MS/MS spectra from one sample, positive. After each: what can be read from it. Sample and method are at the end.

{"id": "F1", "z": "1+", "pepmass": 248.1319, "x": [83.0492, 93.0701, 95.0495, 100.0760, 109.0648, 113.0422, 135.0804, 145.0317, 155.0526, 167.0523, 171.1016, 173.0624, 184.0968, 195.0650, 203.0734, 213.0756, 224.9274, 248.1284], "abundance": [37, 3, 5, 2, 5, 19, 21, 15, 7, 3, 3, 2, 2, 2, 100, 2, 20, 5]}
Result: Ion formula probably C11H22NO3S+. tR 135 s.
Annotated peaks: 83.0492 C5H7O+ | 95.0495 C6H7O+ | 109.0648 C7H9O+ | 113.0422 C6H9S+ | 135.0804 C9H11O+ | 145.0317 C6H9O2S+ | 155.0526 C8H11OS+ (C3H11NO2 lost) | 203.0734 C9H15O3S+ (C2H7N lost)

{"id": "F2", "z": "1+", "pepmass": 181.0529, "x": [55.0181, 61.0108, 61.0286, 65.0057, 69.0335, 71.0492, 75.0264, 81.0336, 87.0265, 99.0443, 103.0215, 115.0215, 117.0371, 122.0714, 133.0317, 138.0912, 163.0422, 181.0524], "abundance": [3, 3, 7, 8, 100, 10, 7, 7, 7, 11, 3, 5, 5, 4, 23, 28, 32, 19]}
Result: Composition C6H13O4S+; not identified further. tR 67 s.
Annotated peaks: 61.0286 C2H5O2+ | 65.0057 CH5OS+ | 69.0335 C4H5O+ | 71.0492 C4H7O+ | 75.0264 C3H7S+ | 81.0336 C5H5O+ | 87.0265 C4H7S+ (C2H6O4 lost) | 99.0443 C5H7O2+ (CH6O2S lost) | 115.0215 C5H7OS+ (CH6O3 lost) | 117.0371 C5H9OS+ (CH2O2 + H2O lost) | 133.0317 C5H9O2S+ (CH4O2 lost) | 163.0422 C6H11O3S+ (H2O lost) | 181.0524 precursor

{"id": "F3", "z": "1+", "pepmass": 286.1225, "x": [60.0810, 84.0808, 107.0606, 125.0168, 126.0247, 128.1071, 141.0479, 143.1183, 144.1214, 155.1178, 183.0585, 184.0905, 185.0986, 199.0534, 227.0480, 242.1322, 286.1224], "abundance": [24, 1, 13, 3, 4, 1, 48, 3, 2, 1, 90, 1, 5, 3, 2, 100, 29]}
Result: Ion formula probably C12H20N3O3S+. tR 64 s.
Annotated peaks: 60.0810 C3H10N+ | 107.0606 C6H7N2+ | 141.0479 C6H9N2S+ | 183.0585 C8H11N2OS+ | 242.1322 C11H20N3OS+ (CO2 lost) | 286.1224 precursor

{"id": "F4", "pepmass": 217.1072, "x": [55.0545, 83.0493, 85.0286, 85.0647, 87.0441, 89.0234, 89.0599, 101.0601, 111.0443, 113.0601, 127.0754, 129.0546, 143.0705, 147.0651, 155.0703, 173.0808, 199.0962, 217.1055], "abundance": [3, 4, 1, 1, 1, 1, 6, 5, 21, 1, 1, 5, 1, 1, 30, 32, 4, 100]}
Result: Not annotated. tR 132 s.

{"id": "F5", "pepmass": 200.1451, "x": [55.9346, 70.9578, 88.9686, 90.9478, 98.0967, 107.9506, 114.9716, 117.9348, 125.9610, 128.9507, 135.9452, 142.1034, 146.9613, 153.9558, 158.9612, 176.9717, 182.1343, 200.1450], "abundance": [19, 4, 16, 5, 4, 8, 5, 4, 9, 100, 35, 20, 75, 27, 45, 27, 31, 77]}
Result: No annotation. tR 130 s.

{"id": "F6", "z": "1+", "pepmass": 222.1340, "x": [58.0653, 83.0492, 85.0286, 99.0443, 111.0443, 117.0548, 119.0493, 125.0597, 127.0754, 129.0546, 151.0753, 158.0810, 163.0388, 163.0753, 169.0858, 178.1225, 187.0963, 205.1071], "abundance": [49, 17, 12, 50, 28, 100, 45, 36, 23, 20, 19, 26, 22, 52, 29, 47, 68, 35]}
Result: Composition C9H20NO5+; not identified further. tR 75 s.
Annotated peaks: 83.0492 C5H7O+ | 85.0286 C4H5O2+ | 99.0443 C5H7O2+ | 111.0443 C6H7O2+ | 117.0548 C5H9O3+ | 119.0493 C8H7O+ | 125.0597 C7H9O2+ (C2H11NO3 lost) | 127.0754 C7H11O2+ (C2H9NO3 lost) | 129.0546 C6H9O3+ (C3H11NO2 lost) | 151.0753 C9H11O2+ (H9NO3 lost) | 158.0810 C7H12NO3+ (C2H8O2 lost) | 169.0858 C9H13O3+ (2 H2O + NH3 lost) | 187.0963 C9H15O4+ (H2O + NH3 lost) | 205.1071 C9H17O5+ (NH3 lost)

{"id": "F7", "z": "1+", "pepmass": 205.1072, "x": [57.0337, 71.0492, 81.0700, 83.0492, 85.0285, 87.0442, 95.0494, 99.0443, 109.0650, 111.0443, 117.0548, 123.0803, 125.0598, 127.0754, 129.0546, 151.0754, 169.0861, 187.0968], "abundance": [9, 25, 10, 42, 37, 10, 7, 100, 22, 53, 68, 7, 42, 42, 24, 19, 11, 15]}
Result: Composition C9H17O5+; not identified further. Class: Organooxygen compounds. tR 74 s.
Annotated peaks: 57.0337 C3H5O+ | 71.0492 C4H7O+ | 81.0700 C6H9+ | 83.0492 C5H7O+ | 85.0285 C4H5O2+ | 87.0442 C4H7O2+ | 95.0494 C6H7O+ | 99.0443 C5H7O2+ | 109.0650 C7H9O+ (C2H8O4 lost) | 111.0443 C6H7O2+ (C3H10O3 lost) | 117.0548 C5H9O3+ (C4H8O2 lost) | 123.0803 C8H11O+ (CH6O4 lost) | 125.0598 C7H9O2+ (C2H8O3 lost) | 127.0754 C7H11O2+ (C2H6O3 lost) | 129.0546 C6H9O3+ (C3H8O2 lost) | 151.0754 C9H11O2+ (3 H2O lost) | 169.0861 C9H13O3+ (2 H2O lost) | 187.0968 C9H15O4+ (H2O lost)

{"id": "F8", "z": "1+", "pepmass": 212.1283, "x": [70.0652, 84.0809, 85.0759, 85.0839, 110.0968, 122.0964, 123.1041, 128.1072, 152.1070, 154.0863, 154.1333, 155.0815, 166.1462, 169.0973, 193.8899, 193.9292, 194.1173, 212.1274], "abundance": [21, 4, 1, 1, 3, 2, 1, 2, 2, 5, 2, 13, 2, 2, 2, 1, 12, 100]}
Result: Composition C11H18NO3+; not identified further. tR 63 s.
Annotated peaks: 70.0652 C4H8N+ | 84.0809 C5H10N+ | 110.0968 C7H12N+ | 122.0964 C8H12N+ (C3H6O3 lost) | 128.1072 C7H14NO+ (C4H4O2 lost) | 152.1070 C9H14NO+ (C2H4O2 lost) | 154.0863 C8H12NO2+ (C3H6O lost) | 194.1173 C11H16NO2+ (H2O lost) | 212.1274 precursor

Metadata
Organism listed for the study: Cyanobacteria
MS platform: Q Exactive
Preparation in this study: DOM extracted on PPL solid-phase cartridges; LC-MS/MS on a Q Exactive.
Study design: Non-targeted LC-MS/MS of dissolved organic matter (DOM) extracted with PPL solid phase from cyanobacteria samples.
Material: dissolved organic matter PPL extract
Extract: PPL solid phase extraction
Title: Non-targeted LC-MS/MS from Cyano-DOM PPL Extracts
